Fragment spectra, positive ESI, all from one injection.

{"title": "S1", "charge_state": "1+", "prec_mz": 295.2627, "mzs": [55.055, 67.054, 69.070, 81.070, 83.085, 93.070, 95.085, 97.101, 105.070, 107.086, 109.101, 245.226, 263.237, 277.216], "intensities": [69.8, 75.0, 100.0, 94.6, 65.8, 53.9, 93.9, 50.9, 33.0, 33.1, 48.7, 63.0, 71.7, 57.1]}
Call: Lipid FA 18:1;O methyl ester (C19H36O3, [M+H-H2O]+), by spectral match. RT = 3.5 min.
Peak assignments: 55.055 C4H7+; 67.054 C5H7+; 69.070 C5H9+; 81.070 C6H9+; 83.085 C6H11+; 93.070 C7H9+; 95.085 C7H11+; 97.101 C7H13+; 105.070 C8H9+; 107.086 C8H11+; 109.101 C8H13+; 245.226 C18H29+; 263.237 C18H31O+

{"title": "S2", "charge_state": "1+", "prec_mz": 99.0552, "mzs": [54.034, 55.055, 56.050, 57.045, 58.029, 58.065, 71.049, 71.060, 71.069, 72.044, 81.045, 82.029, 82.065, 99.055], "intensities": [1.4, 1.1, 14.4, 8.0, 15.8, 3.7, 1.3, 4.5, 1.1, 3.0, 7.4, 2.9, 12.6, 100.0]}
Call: Composition C4H7N2O+; not identified further. RT = 3.5 min.
Peak assignments: 54.034 C3H4N+; 56.050 C3H6N+; 57.045 C2H5N2+; 58.029 C2H4NO+; 71.060 C3H7N2+; 72.044 C3H6NO+; 81.045 C4H5N2+; 82.029 C4H4NO+; 99.055 precursor

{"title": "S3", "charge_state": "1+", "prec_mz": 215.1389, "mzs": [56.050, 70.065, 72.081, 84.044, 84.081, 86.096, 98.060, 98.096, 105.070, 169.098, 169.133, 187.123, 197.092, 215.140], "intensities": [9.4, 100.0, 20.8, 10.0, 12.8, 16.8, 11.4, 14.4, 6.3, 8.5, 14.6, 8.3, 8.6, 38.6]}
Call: Likely formula C10H18N2O3 ([M+H]+, ion C10H19N2O3+). RT = 3.6 min.
Peak assignments: 56.050 C3H6N+; 70.065 C4H8N+; 72.081 C4H10N+; 84.044 C4H6NO+; 84.081 C5H10N+; 86.096 C5H12N+; 98.060 C5H8NO+; 98.096 C6H12N+; 105.070 C8H9+; 169.098 C8H13N2O2+; 169.133 C9H17N2O+; 215.140 precursor

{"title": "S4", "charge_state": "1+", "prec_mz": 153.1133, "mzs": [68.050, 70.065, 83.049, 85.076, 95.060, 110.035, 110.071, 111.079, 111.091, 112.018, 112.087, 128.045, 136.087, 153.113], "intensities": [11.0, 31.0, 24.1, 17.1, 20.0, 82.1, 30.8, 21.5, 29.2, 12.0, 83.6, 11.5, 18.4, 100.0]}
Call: Composition C7H13N4+; not identified further. RT = 3.6 min.
Peak assignments: 68.050 C4H6N+; 70.065 C4H8N+; 85.076 C4H9N2+; 95.060 C5H7N2+; 110.071 C5H8N3+; 111.091 C6H11N2+; 112.087 C5H10N3+; 136.087 C7H10N3+; 153.113 precursor

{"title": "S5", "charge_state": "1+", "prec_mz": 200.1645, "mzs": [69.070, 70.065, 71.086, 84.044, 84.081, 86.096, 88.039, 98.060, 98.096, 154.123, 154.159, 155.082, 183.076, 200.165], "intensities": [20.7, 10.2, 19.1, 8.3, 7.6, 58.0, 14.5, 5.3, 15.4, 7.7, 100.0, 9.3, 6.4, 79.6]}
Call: Composition C11H22NO2+; not identified further. RT = 3.7 min.
Peak assignments: 69.070 C5H9+; 70.065 C4H8N+; 71.086 C5H11+; 84.044 C4H6NO+; 84.081 C5H10N+; 86.096 C5H12N+; 88.039 C3H6NO2+; 98.060 C5H8NO+; 98.096 C6H12N+; 154.123 C9H16NO+; 154.159 C10H20N+; 200.165 precursor

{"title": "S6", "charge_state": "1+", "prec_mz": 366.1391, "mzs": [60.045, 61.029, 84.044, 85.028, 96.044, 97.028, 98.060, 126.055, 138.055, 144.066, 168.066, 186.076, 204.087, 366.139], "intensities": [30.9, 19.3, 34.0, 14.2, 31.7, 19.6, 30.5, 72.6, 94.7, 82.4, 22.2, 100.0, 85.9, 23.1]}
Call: Composition C14H24NO10+; not identified further. Class: Organooxygen compounds. RT = 3.7 min.
Peak assignments: 60.045 C2H6NO+; 61.029 C2H5O2+; 84.044 C4H6NO+; 85.028 C4H5O2+; 96.044 C5H6NO+; 97.028 C5H5O2+; 98.060 C5H8NO+; 126.055 C6H8NO2+; 138.055 C7H8NO2+; 144.066 C6H10NO3+; 168.066 C8H10NO3+; 186.076 C8H12NO4+; 204.087 C8H14NO5+; 366.139 precursor

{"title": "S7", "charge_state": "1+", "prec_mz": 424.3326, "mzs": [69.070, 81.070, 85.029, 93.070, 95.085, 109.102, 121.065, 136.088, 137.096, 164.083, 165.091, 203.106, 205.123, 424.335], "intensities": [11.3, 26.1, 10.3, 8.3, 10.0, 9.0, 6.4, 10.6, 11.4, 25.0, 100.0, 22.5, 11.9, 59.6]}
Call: The ion is best explained as C29H44O2+. RT = 3.7 min.
Peak assignments: 69.070 C5H9+; 81.070 C6H9+; 85.029 C4H5O2+; 93.070 C7H9+; 95.085 C7H11+; 109.102 C8H13+; 121.065 C8H9O+; 136.088 C9H12O+•; 137.096 C9H13O+; 164.083 C10H12O2+•; 165.091 C10H13O2+; 203.106 C13H15O2+; 205.123 C13H17O2+; 424.335 precursor

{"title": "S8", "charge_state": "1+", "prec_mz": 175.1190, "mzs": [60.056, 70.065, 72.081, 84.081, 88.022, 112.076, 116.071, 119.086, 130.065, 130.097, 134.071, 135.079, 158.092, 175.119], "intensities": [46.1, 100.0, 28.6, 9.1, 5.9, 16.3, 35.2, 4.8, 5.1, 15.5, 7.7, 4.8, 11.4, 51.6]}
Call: Likely formula C6H14N4O2 ([M+H]+, ion C6H15N4O2+). RT = 3.7 min.
Structure candidates for C6H14N4O2 [M+H]+, most likely first: Arginine, NC(N)=NCCCC(N)C(=O)O 40%; other 60%
Peak assignments: 70.065 C4H8N+; 72.081 C4H10N+; 84.081 C5H10N+; 116.071 C5H10NO2+; 130.097 C5H12N3O+; 158.092 C6H12N3O2+; 175.119 precursor

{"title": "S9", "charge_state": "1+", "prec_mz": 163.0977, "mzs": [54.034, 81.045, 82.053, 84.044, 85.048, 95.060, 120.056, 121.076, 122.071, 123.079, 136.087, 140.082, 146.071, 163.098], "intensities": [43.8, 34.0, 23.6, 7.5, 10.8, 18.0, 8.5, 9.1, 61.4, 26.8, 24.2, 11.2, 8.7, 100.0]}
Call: Composition C8H11N4+; not identified further. RT = 3.7 min.
Peak assignments: 54.034 C3H4N+; 81.045 C4H5N2+; 95.060 C5H7N2+; 120.056 C6H6N3+; 121.076 C7H9N2+; 122.071 C6H8N3+; 123.079 C6H9N3+•; 136.087 C7H10N3+; 146.071 C8H8N3+; 163.098 precursor

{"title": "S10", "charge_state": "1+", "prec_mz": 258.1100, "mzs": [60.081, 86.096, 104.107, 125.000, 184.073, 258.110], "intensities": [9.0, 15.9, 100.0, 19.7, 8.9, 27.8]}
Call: Composition C8H21NO6P+; not identified further. RT = 3.7 min.
Peak assignments: 60.081 C3H10N+; 86.096 C5H12N+; 104.107 C5H14NO+; 125.000 C2H6O4P+; 184.073 C5H15NO4P+; 258.110 precursor

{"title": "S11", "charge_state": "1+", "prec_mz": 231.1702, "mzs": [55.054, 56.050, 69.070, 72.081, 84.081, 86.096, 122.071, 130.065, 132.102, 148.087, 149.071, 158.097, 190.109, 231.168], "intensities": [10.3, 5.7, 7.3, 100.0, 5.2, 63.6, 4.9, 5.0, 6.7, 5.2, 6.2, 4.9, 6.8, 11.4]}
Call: Tentative: ValylIsoleucine (C11H22N2O3, [M+H]+), CCC(C)C(NC(=O)C(N)C(C)C)C(=O)O, or a close isomer. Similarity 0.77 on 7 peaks. RT = 3.8 min.
Peak assignments: 55.054 C4H7+; 72.081 C4H10N+; 84.081 C5H10N+; 86.096 C5H12N+; 132.102 C6H14NO2+; 231.168 precursor

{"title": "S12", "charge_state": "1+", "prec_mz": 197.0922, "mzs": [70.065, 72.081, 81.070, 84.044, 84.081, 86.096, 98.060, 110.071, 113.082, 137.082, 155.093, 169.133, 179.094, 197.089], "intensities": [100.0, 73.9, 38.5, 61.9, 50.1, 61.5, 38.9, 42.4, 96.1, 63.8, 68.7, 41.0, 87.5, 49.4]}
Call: Composition C9H13N2O3+; not identified further. Another ion of the same compound would help confirm this. RT = 3.9 min.
Peak assignments: 70.065 C4H8N+; 72.081 C4H10N+; 81.070 C6H9+; 84.044 C4H6NO+; 84.081 C5H10N+; 98.060 C5H8NO+

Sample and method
Organism: Mus musculus
Acquired on: Q Exactive
Method: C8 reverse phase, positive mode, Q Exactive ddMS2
Material: small intestine contents
Treatment: Trypanosoma cruzi infection
Time: 12 days post infection
Data set: Mice GIMap Small-Intestine Positive
